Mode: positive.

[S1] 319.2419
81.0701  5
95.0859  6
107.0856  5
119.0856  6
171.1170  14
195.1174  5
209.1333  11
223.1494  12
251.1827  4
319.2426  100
Best ion formula, uncertain: C24H31+. Observed at 5.4 min.
Fragment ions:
- 319.2426 C24H31+ (precursor)
- 223.1494 C17H19+ loss of C7H12
- 209.1333 C16H17+ loss of C8H14
- 195.1174 C15H15+ loss of C9H16
- 171.1170 C13H15+ loss of C11H16
- 119.0856 C9H11+
- 107.0856 C8H11+
- 95.0859 C7H11+
- 81.0701 C6H9+

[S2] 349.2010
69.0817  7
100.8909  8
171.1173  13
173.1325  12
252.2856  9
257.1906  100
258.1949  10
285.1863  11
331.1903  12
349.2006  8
Likely formula C20H28O5 ([M+H]+, ion C20H29O5+). Observed at 5.4 min.
Fragment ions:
- 349.2006 C20H29O5+ (precursor)
- 331.1903 C20H27O4+ loss of H2O
- 285.1863 C19H25O2+ loss of CH2O2 + H2O
- 257.1906 C18H25O+ loss of C2H4O4
- 173.1325 C13H17+ loss of C7H12O5
- 171.1173 C13H15+ loss of C7H14O5
Possible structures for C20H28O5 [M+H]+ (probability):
- Gibberellin A14, C=C1CC23CC1CCC2C1(C)CCC(O)C(C)(C(=O)O)C1C3C(=O)O 0.26
- something else 0.74

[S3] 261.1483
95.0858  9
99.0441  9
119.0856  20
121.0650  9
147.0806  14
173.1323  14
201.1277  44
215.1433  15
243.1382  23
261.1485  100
Ion formula C16H21O3+; adduct and structure open. Observed at 5.3 min.
Fragment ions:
- 261.1485 C16H21O3+ (precursor)
- 243.1382 C16H19O2+ loss of H2O
- 215.1433 C15H19O+ loss of CH2O2
- 201.1277 C14H17O+ loss of C2H4O2
- 173.1323 C13H17+ loss of C3H4O3
- 147.0806 C10H11O+ loss of C6H10O2
- 121.0650 C8H9O+ loss of C8H12O2
- 119.0856 C9H11+ loss of C7H10O3
- 99.0441 C5H7O2+ loss of C11H14O
- 95.0858 C7H11+ loss of C9H10O3

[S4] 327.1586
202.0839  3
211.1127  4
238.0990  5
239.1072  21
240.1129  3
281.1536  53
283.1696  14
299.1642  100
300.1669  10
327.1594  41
Ion formula C20H23O4+; adduct and structure open. Observed at 5.3 min.
Fragment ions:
- 327.1594 C20H23O4+ (precursor)
- 299.1642 C19H23O3+ loss of CO
- 283.1696 C19H23O2+ loss of CO2
- 281.1536 C19H21O2+ loss of CH2O2
- 239.1072 C16H15O2+ loss of C4H8O2
Possible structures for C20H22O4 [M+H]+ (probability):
- triptonolide, CC(C)c1ccc2c(c1O)C(=O)CC1C3=C(CCC21C)C(=O)OC3 0.24
- CC(C)C1=CC2=CC3OC(=O)C4(C)CCC=C(C2=C(O)C1=O)C34C 0.11
- CC(C)c1cc2c(cc1O)C1(C)CCCC3(C)C(=O)OC(=C31)C2=O 0.09
- Triptoquinonide, CC(C)C1=CC(=O)C2=C(CCC3C4=C(CCC23C)C(=O)OC4)C1=O 0.05
- something else 0.51

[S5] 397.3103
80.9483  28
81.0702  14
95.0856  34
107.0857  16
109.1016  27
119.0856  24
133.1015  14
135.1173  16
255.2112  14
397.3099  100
Ion formula C27H41O2+; adduct and structure open. Likely class: Steroids and steroid derivatives. Observed at 5.3 min.
Fragment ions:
- 397.3099 C27H41O2+ (precursor)
- 255.2112 C19H27+ loss of C8H14O2
- 135.1173 C10H15+
- 133.1015 C10H13+
- 119.0856 C9H11+
- 109.1016 C8H13+
- 107.0857 C8H11+
- 95.0856 C7H11+
- 81.0702 C6H9+

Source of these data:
Organism: Rattus norvegicus
Instrument: Q Exactive
Preparation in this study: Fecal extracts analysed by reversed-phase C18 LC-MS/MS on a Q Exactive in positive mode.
Run details: material: feces; setting: chronic disruption of rhythms; treatment: prebiotic diet
Data set: ONR Primary - Rat - fecal
Accession: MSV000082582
